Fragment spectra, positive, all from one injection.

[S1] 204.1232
204.124 10.7 [C9H18NO4+ (precursor)]
195.109 7.4
188.095 16.7
187.154 6.7
187.096 100.0 [C9H15O4+ (loss of NH3)]
186.985 4.7
185.139 8.4
185.117 5.5
181.950 5.3
170.091 7.1
169.087 56.6 [C9H13O3+ (loss of H2O + NH3)]
163.079 7.2
160.824 6.6
158.110 7.7
157.082 7.4
153.095 12.4
153.077 6.5
151.077 30.6
146.054 7.4
142.091 10.4
141.090 15.1
129.089 4.3
127.075 9.1 [C7H11O2+ (loss of C2H7NO2)]
126.158 4.3
125.098 10.3
124.085 7.9
123.080 31.3 [C8H11O+ (loss of CH7NO3)]
123.043 7.1
122.853 5.8
120.030 4.8 [C3H6NO4+ (loss of C6H12)]
119.032 7.2
112.086 7.4
105.069 12.2 [C8H9+ (loss of CH9NO4)]
99.081 7.2 [C6H11O+]
95.084 15.9
89.049 4.3
Assignment: Ion formula C9H18NO4+; adduct and structure open. (p = 0.99). It comes off at 2.2 min.

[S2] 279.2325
279.232 100.0 [C18H31O2+ (precursor)]
262.220 13.5
261.221 31.3 [C18H29O+ (loss of H2O)]
244.215 9.1
243.210 35.0 [C18H27+ (loss of 2 H2O)]
233.228 7.2 [C17H29+ (loss of CH2O2)]
223.169 8.0 [C14H23O2+ (loss of C4H8)]
220.215 12.3
219.211 39.2 [C16H27+ (loss of C2H4O2)]
195.133 8.0
181.120 28.3
177.127 10.4 [C12H17O+]
167.105 47.6
165.167 7.4
163.110 11.9
159.113 7.7
153.091 23.9 [C9H13O2+]
149.096 45.3 [C10H13O+]
145.100 8.3 [C11H13+]
137.132 10.2 [C10H17+]
135.115 13.9
135.081 48.3 [C9H11O+]
131.084 11.2
123.115 16.1
121.100 30.7 [C9H13+]
121.063 13.9
120.087 7.1
119.085 13.8 [C9H11+]
109.100 10.7 [C8H13+]
108.089 7.2
107.085 47.8 [C8H11+]
105.070 9.9 [C8H9+]
95.084 33.9 [C7H11+]
93.069 61.8 [C7H9+]
85.066 10.9 [C5H9O+]
83.084 9.4
Assignment: Ion formula C18H31O2+; adduct and structure open. (p = 1.00). It comes off at 7.3 min.

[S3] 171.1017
171.102 100.0 [C9H15O3+ (precursor)]
157.150 1.7
153.093 4.1
152.166 1.9
147.065 1.5
135.079 12.2
129.053 2.0
126.100 1.6
125.096 13.3 [C8H13O+ (loss of CH2O2)]
124.081 1.8
119.054 1.8
117.054 1.6 [C5H9O3+ (loss of C4H6)]
115.038 5.6
112.047 2.6
111.941 1.5
111.045 23.2 [C6H7O2+ (loss of C3H8O)]
109.090 2.0
108.086 1.5
107.086 26.4 [C8H11+ (loss of CH2O2 + H2O)]
101.023 20.1 [C4H5O3+ (loss of C5H10)]
99.044 24.0 [C5H7O2+ (loss of C4H8O)]
99.007 2.7 [C4H3O3+ (loss of C5H12)]
97.029 3.3 [C5H5O2+ (loss of C4H10O)]
95.088 2.0
94.128 1.6
93.071 5.4 [C7H9+ (loss of C2H6O3)]
93.044 1.5
91.056 1.7
89.031 1.5
87.044 2.0 [C4H7O2+ (loss of C5H8O)]
85.064 4.8 [C5H9O+ (loss of C4H6O2)]
83.084 1.5
83.050 2.7 [C5H7O+ (loss of C4H8O2)]
81.070 4.1 [C6H9+ (loss of C3H6O3)]
81.032 1.5
79.054 3.9 [C6H7+ (loss of C3H8O3)]
Assignment: Ion formula C9H15O3+; adduct and structure open. (p = 1.00). It comes off at 4.1 min.

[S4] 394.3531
394.353 7.8 [C21H48NO5+ (precursor)]
379.334 4.4
378.329 26.2
377.326 100.0 [C21H45O5+ (loss of NH3)]
221.140 3.5
196.124 4.1
195.123 29.2 [C8H19O5+]
177.111 4.8
151.097 2.6
133.086 11.1
127.149 2.2
113.130 4.4
107.071 2.9
99.117 3.6
89.059 6.9
85.101 2.2
Assignment: Ion C21H48NO5+, likely [M+NH4]+ of C21H44O5; structure open. Likely class: Organooxygen compounds. (p = 0.98). It comes off at 6.7 min.
Structure candidates for C21H44O5 [M+NH4]+, most likely first: 2-[2-[2-(2-tridecoxyethoxy)ethoxy]ethoxy]ethanol, CCCCCCCCCCCCCOCCOCCOCCOCCO: 0.24; 2-[2-[2-[2-(11-methyldodecoxy)ethoxy]ethoxy]ethoxy]ethanol, CC(C)CCCCCCCCCCOCCOCCOCCOCCO: 0.10; CCCCCCCCCC(C)CCOCCOCCOCCOCCO (in silico): 0.03; something else: 0.63

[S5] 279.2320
279.231 100.0 [C18H31O2+ (precursor)]
263.235 10.6
262.156 8.2
261.218 39.6
260.726 7.4
244.219 11.5 [C18H28+•]
243.209 23.2 [C18H27+ (loss of 2 H2O)]
233.226 20.3 [C17H29+ (loss of CH2O2)]
223.171 9.6
219.211 21.2 [C16H27+ (loss of C2H4O2)]
183.137 11.3 [C11H19O2+ (loss of C7H12)]
181.117 11.2
174.123 7.7
169.123 10.9 [C10H17O2+]
167.106 15.6 [C10H15O2+]
163.145 10.1
153.128 50.4 [C10H17O+]
149.099 14.9
145.066 7.5
137.132 12.2 [C10H17+]
137.099 7.4
136.118 11.8
135.116 61.5 [C10H15+]
133.102 8.3 [C10H13+]
123.116 9.6
121.101 13.2 [C9H13+]
121.062 8.2
119.088 11.0
111.118 11.5 [C8H15+]
109.100 17.0
107.087 16.9 [C8H11+]
97.030 7.5
95.086 25.9 [C7H11+]
93.070 11.7 [C7H9+]
91.051 9.3
81.069 7.7 [C6H9+]
Assignment: Ion formula C18H31O2+; adduct and structure open. (p = 0.99). It comes off at 6.5 min.

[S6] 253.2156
253.215 31.9 [C16H29O2+ (precursor)]
237.219 37.9
236.209 13.7
235.207 100.0 [C16H27O+ (loss of H2O)]
219.209 17.6
218.198 15.2
217.194 75.3 [C16H25+ (loss of 2 H2O)]
193.196 14.1 [C14H25+ (loss of C2H4O2)]
179.143 16.3 [C12H19O+ (loss of C4H10O)]
177.169 10.5
175.148 12.0 [C13H19+ (loss of C3H10O2)]
171.137 24.8 [C10H19O2+ (loss of C6H10)]
165.126 18.2
161.130 22.6
157.120 12.0
153.129 16.8
151.149 12.2 [C11H19+]
147.117 19.9
141.090 11.7 [C8H13O2+]
139.148 11.2 [C10H19+]
139.108 10.5
137.132 14.6 [C10H17+]
137.095 10.7 [C9H13O+]
135.118 14.0 [C10H15+]
133.101 21.0 [C10H13+]
125.132 19.2 [C9H17+]
123.116 15.2 [C9H15+]
121.101 13.6 [C9H13+]
119.081 13.2
111.080 11.8 [C7H11O+]
101.095 10.7 [C6H13O+]
97.101 26.0 [C7H13+]
97.064 12.6 [C6H9O+]
95.086 19.3 [C7H11+]
85.100 21.9 [C6H13+]
83.083 22.2
Assignment: Ion formula C16H29O2+; adduct and structure open. (p = 0.99). It comes off at 5.9 min.

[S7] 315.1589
299.145 3.6
298.159 3.6
297.150 6.3 [C19H21O3+ (loss of H2O)]
285.074 3.5
281.176 2.7
281.150 3.6
280.146 2.3
279.151 2.3
277.183 2.3
261.110 2.1
239.175 2.2
230.068 2.3
226.112 2.1
213.133 2.3
212.081 2.4
191.106 8.1 [C12H15O2+]
177.092 6.1 [C11H13O2+]
153.091 2.9
151.111 4.3 [C10H15O+]
151.040 2.2
150.062 9.9
149.126 2.1
149.059 100.0 [C9H9O2+]
141.088 2.1
135.053 2.2
134.069 3.8
133.065 17.4 [C9H9O+]
123.085 2.1
122.103 2.8
118.088 2.1
113.058 2.1
111.080 3.3
108.053 2.9
107.049 19.8 [C7H7O+]
105.033 22.7 [C7H5O+]
87.042 2.4
Assignment: Ion formula C19H23O4+; adduct and structure open. Likely class: Diarylheptanoids. (p = 1.00). It comes off at 3.3 min.

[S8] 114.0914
114.090 100.0 [C6H12NO+ (precursor)]
97.065 27.8 [C6H9O+ (loss of NH3)]
96.041 8.9
90.950 9.4
Assignment: Ion formula C6H12NO+; adduct and structure open. (p = 0.98). It comes off at 1.0 min.

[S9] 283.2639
283.266 43.3 [C18H35O2+ (precursor)]
266.257 18.5
265.253 100.0 [C18H33O+ (loss of H2O)]
248.246 32.3
247.242 74.5 [C18H31+ (loss of 2 H2O)]
213.183 14.1
209.189 14.6 [C14H25O+ (loss of C4H10O)]
199.169 17.0 [C12H23O2+ (loss of C6H12)]
195.174 15.4 [C13H23O+ (loss of C5H12O)]
185.152 16.5
181.158 17.8 [C12H21O+]
177.164 32.0
171.138 13.2 [C10H19O2+]
167.143 18.0 [C11H19O+]
163.149 15.0
157.123 18.0
153.127 22.4 [C10H17O+]
149.133 21.2 [C11H17+]
143.107 20.0 [C8H15O2+]
139.112 24.8 [C9H15O+]
135.116 30.9
129.090 16.1 [C7H13O2+]
125.130 9.5
125.094 25.5
123.117 19.4 [C9H15+]
121.102 13.8
111.117 22.8 [C8H15+]
111.080 15.5 [C7H11O+]
109.101 9.4 [C8H13+]
107.087 10.4 [C8H11+]
99.117 13.5 [C7H15+]
97.100 28.3 [C7H13+]
97.064 16.9 [C6H9O+]
95.085 18.0 [C7H11+]
85.100 33.0 [C6H13+]
81.069 8.9 [C6H9+]
Assignment: Ion formula C18H35O2+; adduct and structure open. (p = 1.00). It comes off at 7.8 min.

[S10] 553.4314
553.431 100.0 [C29H61O9+ (precursor)]
551.358 5.0
539.410 11.7
509.400 8.9
465.383 5.3
450.771 7.2
421.348 4.2
372.230 8.6
371.228 38.8 [C16H35O9+]
345.242 4.2
327.199 7.2
316.293 6.2
315.289 16.8 [C19H39O3+]
272.266 6.6
271.264 15.4 [C17H35O2+]
265.165 10.3 [C12H25O6+]
243.151 6.4
239.148 5.9 [C10H23O6+]
227.239 8.5
221.137 23.0 [C10H21O5+]
183.212 6.7
178.114 6.5
177.113 60.8 [C8H17O4+]
175.095 5.6
161.116 4.8
134.090 8.0
133.086 90.0 [C6H13O3+]
127.146 10.6
117.090 6.2 [C6H13O2+]
113.131 11.5
111.119 8.4
107.063 5.4
99.118 7.2 [C7H15+]
97.099 6.4
89.059 27.1 [C4H9O2+]
85.103 11.5
Assignment: Ion C29H61O9+, likely [M+H]+ of C29H60O9; structure open. Likely class: Organooxygen compounds. (p = 0.95). It comes off at 6.7 min.
Structure candidates for C29H60O9 [M+H]+, most likely first: CCCCCCCCCCCCCOCCOCCOCCOCCOCCOCCOCCOCCO: 0.36; CC(C)CCCCCCCCCCOCCOCCOCCOCCOCCOCCOCCOCCO: 0.05; something else: 0.59

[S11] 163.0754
163.076 100.0 [C10H11O2+ (precursor)]
146.042 8.4
144.003 7.8
105.033 48.4 [C7H5O+ (loss of C3H6O)]
103.052 6.1
91.055 12.6 [C7H7+ (loss of C3H4O2)]
Assignment: Ion C10H11O2+, likely [M+H]+ of C10H10O2; structure open. (p = 0.97). It comes off at 7.1 min.
Structure candidates for C10H10O2 [M+H]+, most likely first: Benzoylacetone, CC(=O)CC(=O)c1ccccc1: 0.30; [6-(2-methoxyethenyl)cyclohexa-2,4-dien-1-ylidene]methanone, COC=CC1C=CC=CC1=C=O: 0.16; Allyl benzoate, C=CCOC(=O)c1ccccc1: 0.09; something else: 0.45

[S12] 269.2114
269.212 7.7 [C16H29O3+ (precursor)]
253.216 15.0
252.204 16.8
251.200 100.0 [C16H27O2+ (loss of H2O)]
235.203 15.5
233.224 13.6
233.189 15.1 [C16H25O+ (loss of 2 H2O)]
223.208 19.4
215.176 14.8
207.210 20.5 [C15H27+ (loss of CH2O3)]
175.138 6.1
165.128 7.1 [C11H17O+]
163.111 6.4
150.105 7.2
149.945 6.2
141.091 6.6 [C8H13O2+]
135.095 6.0
133.102 10.9 [C10H13+]
125.061 35.4
123.116 6.0 [C9H15+]
123.078 5.9
122.106 10.1
121.107 6.6
113.058 27.9
110.020 5.9
109.100 21.0 [C8H13+]
101.930 6.2
99.093 5.8
99.044 6.6 [C5H7O2+]
97.065 32.4 [C6H9O+]
95.085 12.1 [C7H11+]
93.067 10.2
88.987 7.7
85.067 6.1
83.085 9.0 [C6H11+]
75.027 6.2
Assignment: Ion formula C16H29O3+; adduct and structure open. (p = 0.90). It comes off at 6.2 min.

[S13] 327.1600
327.161 54.1 [C20H23O4+ (precursor)]
325.210 11.4
309.169 5.4
308.128 4.4
296.141 9.0
295.133 24.3 [C19H19O3+ (loss of CH4O)]
293.143 5.1
293.077 4.4
291.206 7.0
265.093 4.9
263.105 7.8
245.093 6.5
235.072 4.8
186.106 4.3
181.081 7.1
175.073 6.4
167.139 4.3
163.077 26.7
151.073 9.1
149.095 4.6 [C10H13O+]
149.066 5.0
145.066 4.8 [C10H9O+]
143.045 4.3
142.086 4.4
141.114 4.3
137.096 6.7 [C9H13O+]
137.060 100.0 [C8H9O2+]
135.079 7.6 [C9H11O+]
133.065 15.9 [C9H9O+]
131.050 5.7
121.065 6.6 [C8H9O+]
117.071 7.6 [C9H9+]
107.049 7.9 [C7H7O+]
105.070 4.7 [C8H9+]
91.054 4.4 [C7H7+]
85.080 7.7
Assignment: Ion formula C20H23O4+; adduct and structure open. (p = 1.00). It comes off at 3.0 min.
Structure candidates for C20H26O6 [M+H-2H2O]+, most likely first: Secoisolariciresinol, COc1cc(CC(CO)C(CO)Cc2ccc(O)c(OC)c2)ccc1O: 0.24; something else: 0.76

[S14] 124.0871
124.087 100.0 [C6H10N3+ (precursor)]
115.102 0.6
97.071 2.1
88.984 1.0
82.066 4.3 [C5H8N+ (loss of CH2N2)]
Assignment: Ion C6H10N3+, likely [M+H]+ of C6H9N3; structure open. (p = 0.90). It comes off at 9.1 min.
Structure candidates for C6H9N3 [M+H]+, most likely first: 2-amino-4,6-dimethylpyrimidine, Cc1cc(C)nc(N)n1: 0.25; 7-methyl-5H-1,3-diazepin-2-amine, CC1=CCC=NC(N)=N1: 0.04; something else: 0.71

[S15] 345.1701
327.223 7.0
327.159 27.4 [C20H23O4+ (loss of H2O)]
325.099 8.3
312.134 9.8
309.207 10.5
295.134 17.9 [C19H19O3+ (loss of CH6O2)]
293.169 9.7
288.037 7.5
261.133 6.4
259.174 6.3
257.076 6.5
242.083 6.6
217.122 6.8 [C14H17O2+]
217.084 6.3
214.130 6.6
189.088 10.2
183.099 9.3
183.067 6.4
182.049 10.2
181.083 7.8
181.048 16.9
177.095 6.4
171.100 8.3
164.080 13.9
163.076 82.4 [C10H11O2+]
151.074 14.8
141.092 9.4
138.063 8.1
137.060 100.0 [C8H9O2+]
133.064 15.9 [C9H9O+]
125.059 8.3 [C7H9O2+]
123.044 6.9 [C7H7O2+]
121.101 8.0 [C9H13+]
121.062 9.0
105.032 28.0
103.056 12.0
Assignment: Ion formula C20H25O5+; adduct and structure open. (p = 1.00). It comes off at 3.1 min.
Structure candidates, most likely first: Secoisolariciresinol, COc1cc(CC(CO)C(CO)Cc2ccc(O)c(OC)c2)ccc1O as [M+H-H2O]+: 0.19; 3,4-Divanillyltetrahydrofuran, COc1cc(CC2COCC2Cc2ccc(O)c(OC)c2)ccc1O as [M+H]+: 0.10; something else: 0.71

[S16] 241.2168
241.217 44.3 [C15H29O2+ (precursor)]
225.209 5.0
224.208 18.4
223.206 100.0 [C15H27O+ (loss of H2O)]
206.198 13.6
205.195 89.8 [C15H25+ (loss of 2 H2O)]
199.174 5.1
185.153 12.5 [C11H21O2+ (loss of C4H8)]
181.161 4.6
171.137 13.9 [C10H19O2+ (loss of C5H10)]
167.144 13.4 [C11H19O+ (loss of C4H10O)]
163.148 9.3 [C12H19+ (loss of C3H10O2)]
157.121 19.0
153.127 23.1 [C10H17O+ (loss of C5H12O)]
149.132 19.7
143.105 12.8
139.111 20.4 [C9H15O+]
137.132 6.2 [C10H17+]
135.117 32.3
129.091 9.0 [C7H13O2+]
126.100 6.4
125.131 9.9
125.095 15.9
123.117 14.8 [C9H15+]
121.101 19.3 [C9H13+]
115.074 8.1
111.117 13.0 [C8H15+]
111.080 17.2 [C7H11O+]
109.101 22.2 [C8H13+]
107.085 16.3 [C8H11+]
97.101 12.8 [C7H13+]
97.065 16.6 [C6H9O+]
95.085 19.8 [C7H11+]
93.070 11.2 [C7H9+]
85.101 12.5 [C6H13+]
83.084 11.6
Assignment: Ion C15H29O2+, likely [M+H]+ of C15H28O2; structure open. (p = 0.94). It comes off at 6.9 min.

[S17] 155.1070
155.108 100.0 [C9H15O2+ (precursor)]
149.943 3.3
141.989 3.8
138.098 3.8
137.096 29.0 [C9H13O+ (loss of H2O)]
127.115 2.9
127.064 2.6
126.091 1.6
120.086 3.4
119.085 15.8 [C9H11+ (loss of 2 H2O)]
114.064 3.4
113.059 8.3 [C6H9O2+ (loss of C3H6)]
111.118 4.0 [C8H15+ (loss of CO2)]
111.082 4.1
111.040 2.9
110.106 6.7
109.895 2.7
109.102 20.0 [C8H13+ (loss of CH2O2)]
108.051 2.3
107.084 3.4
101.059 6.1 [C5H9O2+ (loss of C4H6)]
99.082 4.1
99.044 6.5 [C5H7O2+ (loss of C4H8)]
96.089 6.6
96.049 3.6
95.085 28.3 [C7H11+ (loss of C2H4O2)]
95.046 2.3
93.072 7.1
91.055 3.6 [C7H7+ (loss of C2H8O2)]
85.027 9.7
81.073 4.1
81.035 3.4
Assignment: Ion C9H15O2+, likely [M+H]+ of C9H14O2; structure open. Likely class: Lactones. (p = 0.95). It comes off at 3.8 min.
Structure candidates for C9H14O2 [M+H]+, most likely first: Octahydrocoumarin, trans-(-)-, O=C1CCC2CCCCC2O1: 0.33; 5-pent-1-enyloxolan-2-one, CCCC=CC1CCC(=O)O1: 0.18; 5-(3-methylbut-1-enyl)oxolan-2-one, CC(C)C=CC1CCC(=O)O1: 0.05; 5-(2,2-dimethylcyclopropyl)oxolan-2-one, CC1(C)CC1C1CCC(=O)O1: 0.03; something else: 0.41

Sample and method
Source: Homo sapiens
Acquired on: maXis
Preparation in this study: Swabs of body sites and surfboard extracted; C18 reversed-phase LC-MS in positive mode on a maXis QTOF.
Sample: method: C18 reversed phase, positive mode, maXis; material: skin swab: Mouth
Study: Surferbiome Ireland
Tags: surfer, american gut
